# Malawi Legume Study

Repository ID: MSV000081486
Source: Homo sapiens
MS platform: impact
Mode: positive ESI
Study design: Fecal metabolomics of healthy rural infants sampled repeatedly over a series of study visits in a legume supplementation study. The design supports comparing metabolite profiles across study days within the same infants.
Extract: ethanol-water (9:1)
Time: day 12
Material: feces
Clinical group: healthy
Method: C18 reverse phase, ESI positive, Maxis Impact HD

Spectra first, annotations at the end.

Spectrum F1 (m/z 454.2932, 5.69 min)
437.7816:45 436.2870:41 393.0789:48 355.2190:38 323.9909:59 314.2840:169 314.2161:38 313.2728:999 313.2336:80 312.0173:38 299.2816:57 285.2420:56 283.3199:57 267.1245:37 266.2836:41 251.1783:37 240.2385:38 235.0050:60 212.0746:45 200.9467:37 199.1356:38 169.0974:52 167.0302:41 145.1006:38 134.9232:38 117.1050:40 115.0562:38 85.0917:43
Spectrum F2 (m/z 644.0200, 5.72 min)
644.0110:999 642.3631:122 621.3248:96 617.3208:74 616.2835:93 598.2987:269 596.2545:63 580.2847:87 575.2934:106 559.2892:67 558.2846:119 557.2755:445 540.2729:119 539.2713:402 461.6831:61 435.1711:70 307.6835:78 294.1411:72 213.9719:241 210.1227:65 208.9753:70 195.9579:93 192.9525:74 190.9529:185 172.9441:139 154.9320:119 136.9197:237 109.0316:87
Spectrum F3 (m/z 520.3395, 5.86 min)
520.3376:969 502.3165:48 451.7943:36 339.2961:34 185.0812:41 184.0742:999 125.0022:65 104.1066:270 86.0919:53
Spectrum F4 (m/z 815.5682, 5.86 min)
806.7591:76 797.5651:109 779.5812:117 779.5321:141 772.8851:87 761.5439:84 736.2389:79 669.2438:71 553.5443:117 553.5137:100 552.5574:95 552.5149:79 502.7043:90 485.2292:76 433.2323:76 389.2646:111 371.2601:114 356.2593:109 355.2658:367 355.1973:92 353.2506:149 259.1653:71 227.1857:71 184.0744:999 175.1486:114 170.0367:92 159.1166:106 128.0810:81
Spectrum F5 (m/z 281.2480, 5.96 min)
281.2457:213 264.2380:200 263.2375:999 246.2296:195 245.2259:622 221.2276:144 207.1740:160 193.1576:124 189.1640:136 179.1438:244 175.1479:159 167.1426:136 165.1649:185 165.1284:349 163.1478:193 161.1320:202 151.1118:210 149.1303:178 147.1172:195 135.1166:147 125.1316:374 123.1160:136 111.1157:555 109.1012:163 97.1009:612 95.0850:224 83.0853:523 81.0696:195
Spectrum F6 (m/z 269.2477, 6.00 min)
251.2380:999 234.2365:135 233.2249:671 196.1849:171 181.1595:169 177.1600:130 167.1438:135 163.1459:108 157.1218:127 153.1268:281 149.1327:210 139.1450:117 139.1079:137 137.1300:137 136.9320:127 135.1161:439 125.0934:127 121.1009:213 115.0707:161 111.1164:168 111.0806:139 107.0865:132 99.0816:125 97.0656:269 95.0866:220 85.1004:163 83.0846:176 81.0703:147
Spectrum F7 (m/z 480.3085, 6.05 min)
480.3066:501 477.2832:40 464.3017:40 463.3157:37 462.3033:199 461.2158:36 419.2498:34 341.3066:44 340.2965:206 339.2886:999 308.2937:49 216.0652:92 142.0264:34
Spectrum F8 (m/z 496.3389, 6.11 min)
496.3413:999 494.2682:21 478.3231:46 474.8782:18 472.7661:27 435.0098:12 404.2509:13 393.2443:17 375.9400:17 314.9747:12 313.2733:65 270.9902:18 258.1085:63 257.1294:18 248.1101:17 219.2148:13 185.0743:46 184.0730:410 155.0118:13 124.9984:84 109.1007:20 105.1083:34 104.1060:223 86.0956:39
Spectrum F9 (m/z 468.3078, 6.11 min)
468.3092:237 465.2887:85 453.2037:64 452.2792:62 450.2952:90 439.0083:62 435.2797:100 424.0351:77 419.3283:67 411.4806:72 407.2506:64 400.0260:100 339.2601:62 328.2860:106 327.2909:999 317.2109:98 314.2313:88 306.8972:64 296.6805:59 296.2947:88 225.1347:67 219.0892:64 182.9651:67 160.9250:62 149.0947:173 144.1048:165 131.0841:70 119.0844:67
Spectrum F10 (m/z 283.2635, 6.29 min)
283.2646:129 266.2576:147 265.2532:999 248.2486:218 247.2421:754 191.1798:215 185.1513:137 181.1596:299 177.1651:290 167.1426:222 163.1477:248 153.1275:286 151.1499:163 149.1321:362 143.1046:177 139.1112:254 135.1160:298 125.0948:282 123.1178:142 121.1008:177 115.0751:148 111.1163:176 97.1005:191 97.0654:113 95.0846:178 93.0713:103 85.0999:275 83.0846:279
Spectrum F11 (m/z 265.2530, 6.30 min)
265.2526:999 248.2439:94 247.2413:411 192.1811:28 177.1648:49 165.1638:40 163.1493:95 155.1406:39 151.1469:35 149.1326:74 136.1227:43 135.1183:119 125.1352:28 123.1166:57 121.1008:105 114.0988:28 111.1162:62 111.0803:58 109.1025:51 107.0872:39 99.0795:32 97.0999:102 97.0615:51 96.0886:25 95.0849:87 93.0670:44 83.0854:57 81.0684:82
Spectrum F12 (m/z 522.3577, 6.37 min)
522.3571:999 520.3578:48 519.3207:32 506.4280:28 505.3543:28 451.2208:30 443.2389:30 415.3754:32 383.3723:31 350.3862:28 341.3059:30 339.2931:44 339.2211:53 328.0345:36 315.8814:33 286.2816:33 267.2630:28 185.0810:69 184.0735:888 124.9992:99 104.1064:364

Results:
F1 (454.2932): Level 3: LPE 16:0 | C21H44NO7P | [M+H]+. The spectrum gives chain length, not branching or attachment site.
Peak assignments: m/z 169.0974 C6H18O3P+; m/z 266.2836 C18H36N+ (loss of C3H9O7P); m/z 285.2420 C17H33O3+ (loss of C4H12NO4P); m/z 313.2728 C19H37O3+ (loss of C2H8NO4P)
F2 (644.0200): Unassigned.
F3 (520.3395): Level 3: LPC 18:2 | C26H50NO7P | [M+H]+. The chain is known only by its carbons and double bonds.
Peak assignments: m/z 104.1066 C5H14NO+; m/z 185.0812 C9H13O4+; m/z 520.3376 C26H51NO7P+ precursor
F4 (815.5682): Unknown.
F5 (281.2480): Composition C18H33O2+; not identified further. Likely class: Fatty Acyls.
Peak assignments: m/z 81.0696 C6H9+; m/z 83.0853 C6H11+ (loss of C12H22O2); m/z 95.0850 C7H11+ (loss of C11H22O2); m/z 97.1009 C7H13+ (loss of C11H20O2); m/z 109.1012 C8H13+ (loss of C10H20O2); m/z 111.1157 C8H15+ (loss of C10H18O2); m/z 123.1160 C9H15+ (loss of C9H18O2); m/z 125.1316 C9H17+ (loss of C9H16O2); m/z 135.1166 C10H15+ (loss of C8H18O2); m/z 147.1172 C11H15+ (loss of C7H18O2); m/z 151.1118 C10H15O+ (loss of C8H18O); m/z 163.1478 C12H19+ (loss of C6H14O2); m/z 165.1284 C11H17O+ (loss of C7H16O); m/z 167.1426 C11H19O+ (loss of C7H14O); m/z 179.1438 C12H19O+ (loss of C6H14O); m/z 193.1576 C13H21O+ (loss of C5H12O); m/z 207.1740 C14H23O+ (loss of C4H10O); m/z 221.2276 C16H29+ (loss of C2H4O2); m/z 245.2259 C18H29+ (loss of 2 H2O); m/z 263.2375 C18H31O+ (loss of H2O); m/z 281.2457 C18H33O2+ precursor
F6 (269.2477): Composition C17H33O2+; not identified further. (p = 1.00).
Peak assignments: m/z 81.0703 C6H9+ (loss of C11H24O2); m/z 83.0846 C6H11+ (loss of C11H22O2); m/z 85.1004 C6H13+ (loss of C11H20O2); m/z 95.0866 C7H11+ (loss of C10H22O2); m/z 97.0656 C6H9O+ (loss of C11H24O); m/z 99.0816 C6H11O+ (loss of C11H22O); m/z 107.0865 C8H11+ (loss of C9H22O2); m/z 111.0806 C7H11O+ (loss of C10H22O); m/z 111.1164 C8H15+ (loss of C9H18O2); m/z 121.1009 C9H13+ (loss of C8H20O2); m/z 135.1161 C10H15+ (loss of C7H18O2); m/z 153.1268 C10H17O+ (loss of C7H16O); m/z 157.1218 C9H17O2+ (loss of C8H16); m/z 167.1438 C11H19O+ (loss of C6H14O); m/z 181.1595 C12H21O+ (loss of C5H12O); m/z 233.2249 C17H29+ (loss of 2 H2O); m/z 251.2380 C17H31O+ (loss of H2O)
F7 (480.3085): LPE 18:1, C23H46NO7P, [M+H]+; lysophosphatidylethanolamine by its class-specific fragments.
Peak assignments: m/z 308.2937 C20H38NO+ (loss of C3H9O6P); m/z 339.2886 C21H39O3+ (loss of C2H8NO4P); m/z 341.3066 C21H41O3+ (loss of C2H6NO4P); m/z 480.3066 C23H47NO7P+ precursor
F8 (496.3389): Lipid: LPC 16:0 (C24H50NO7P, [M+H]+). The spectrum gives chain length, not branching or attachment site.
Peak assignments: m/z 86.0956 C5H12N+; m/z 104.1060 C5H14NO+; m/z 109.1007 C8H13+; m/z 124.9984 C2H6O4P+; m/z 184.0730 C5H15NO4P+; m/z 257.1294 C13H22O3P+; m/z 258.1085 C8H21NO6P+; m/z 313.2733 C19H37O3+ (loss of C5H14NO4P); m/z 496.3413 C24H51NO7P+ precursor
F9 (468.3078): Lipid: LPE 17:0 (C22H46NO7P, [M+H]+).
Peak assignments: m/z 119.0844 C9H11+; m/z 131.0841 C10H11+; m/z 149.0947 C10H13O+; m/z 296.2947 C19H38NO+ (loss of C3H9O6P); m/z 314.2313 C17H32NO4+ (loss of C5H15O3P); m/z 317.2109 C20H29O3+ (loss of C2H18NO4P); m/z 327.2909 C20H39O3+ (loss of C2H8NO4P); m/z 328.2860 C19H38NO3+ (loss of C3H9O4P); m/z 450.2952 C22H45NO6P+ (loss of H2O); m/z 452.2792 C21H43NO7P+ (loss of CH4); m/z 468.3092 C22H47NO7P+ precursor
F10 (283.2635): Composition C18H35O2+; not identified further. Likely class: Fatty Acyls.
Peak assignments: m/z 83.0846 C6H11+; m/z 85.0999 C6H13+ (loss of C12H22O2); m/z 95.0846 C7H11+ (loss of C11H24O2); m/z 97.0654 C6H9O+ (loss of C12H26O); m/z 97.1005 C7H13+ (loss of C11H22O2); m/z 111.1163 C8H15+ (loss of C10H20O2); m/z 115.0751 C6H11O2+ (loss of C12H24); m/z 121.1008 C9H13+ (loss of C9H22O2); m/z 123.1178 C9H15+ (loss of C9H20O2); m/z 125.0948 C8H13O+ (loss of C10H22O); m/z 135.1160 C10H15+ (loss of C8H20O2); m/z 139.1112 C9H15O+ (loss of C9H20O); m/z 149.1321 C11H17+ (loss of C7H18O2); m/z 153.1275 C10H17O+ (loss of C8H18O); m/z 167.1426 C11H19O+ (loss of C7H16O); m/z 181.1596 C12H21O+ (loss of C6H14O); m/z 247.2421 C18H31+ (loss of 2 H2O); m/z 265.2532 C18H33O+ (loss of H2O); m/z 283.2646 C18H35O2+ precursor
F11 (265.2530): Composition C18H33O+; not identified further. Likely class: Fatty Acyls.
Peak assignments: m/z 83.0854 C6H11+ (loss of C12H22O); m/z 95.0849 C7H11+ (loss of C11H22O); m/z 97.0999 C7H13+ (loss of C11H20O); m/z 99.0795 C6H11O+ (loss of C12H22); m/z 111.0803 C7H11O+ (loss of C11H22); m/z 111.1162 C8H15+ (loss of C10H18O); m/z 121.1008 C9H13+ (loss of C9H20O); m/z 123.1166 C9H15+ (loss of C9H18O); m/z 149.1326 C11H17+ (loss of C7H16O); m/z 151.1469 C11H19+ (loss of C7H14O); m/z 165.1638 C12H21+ (loss of C6H12O); m/z 177.1648 C13H21+ (loss of C5H12O); m/z 247.2413 C18H31+ (loss of H2O); m/z 265.2526 C18H33O+ precursor
F12 (522.3577): LPC 18:1, C26H52NO7P, [M+H]+; lysophosphatidylcholine by its class-specific fragments. The chain is known only by its carbons and double bonds.
Peak assignments: m/z 104.1064 C5H14NO+; m/z 124.9992 C2H6O4P+; m/z 184.0735 C5H15NO4P+; m/z 185.0810 C9H13O4+; m/z 522.3571 C26H53NO7P+ precursor
